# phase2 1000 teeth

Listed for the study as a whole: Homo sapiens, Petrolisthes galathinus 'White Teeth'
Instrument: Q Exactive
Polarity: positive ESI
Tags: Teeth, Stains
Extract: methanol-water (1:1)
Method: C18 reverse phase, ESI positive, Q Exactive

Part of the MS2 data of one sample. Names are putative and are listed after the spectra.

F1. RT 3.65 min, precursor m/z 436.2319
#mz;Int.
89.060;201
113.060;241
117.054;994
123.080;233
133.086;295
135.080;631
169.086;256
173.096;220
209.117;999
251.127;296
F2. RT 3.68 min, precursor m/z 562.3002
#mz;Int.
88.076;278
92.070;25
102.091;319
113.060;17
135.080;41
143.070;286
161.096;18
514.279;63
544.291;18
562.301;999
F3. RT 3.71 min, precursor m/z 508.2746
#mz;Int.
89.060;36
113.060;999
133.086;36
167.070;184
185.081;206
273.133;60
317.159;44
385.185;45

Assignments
F1 (436.2319): Ion C23H34NO7+, likely [M+NH4]+ of C23H30O7; structure open.
Peak formulas, by exact mass: 89.060: C4H9O2+; 113.060: C6H9O2+; 117.054: C5H9O3+; 123.080: C8H11O+; 133.086: C6H13O3+; 135.080: C9H11O+; 169.086: C9H13O3+; 173.096: C12H13O+; 209.117: C12H17O3+; 251.127: C14H19O4+ (C9H15NO3 lost)
Ranked candidates for C23H30O7 [M+NH4]+: CC(=O)OCC(O)COc1ccc(C(C)(C)c2ccc(OCC(O)CO)cc2)cc1 (in silico) (12%); not listed (88%)
F2 (562.3002): Tentative composition C30H44NO9+. Another ion of the same compound would help confirm this.
Peak formulas, by exact mass: 88.076: C4H10NO+; 92.070: C3H10NO2+; 102.091: C5H12NO+; 113.060: C6H9O2+; 135.080: C9H11O+; 143.070: C7H11O3+; 161.096: C11H13O+; 514.279: C29H40NO7+ (CH4O2 lost); 544.291: C30H42NO8+ (H2O lost); 562.301: C30H44NO9+ precursor
F3 (508.2746): Ion C23H42NO11+, likely [M+NH4]+ of C23H38O11; structure open.
Peak formulas, by exact mass: 113.060: C6H9O2+; 167.070: C9H11O3+; 185.081: C9H13O4+; 273.133: C13H21O6+; 317.159: C15H25O7+ (C8H17NO4 lost)
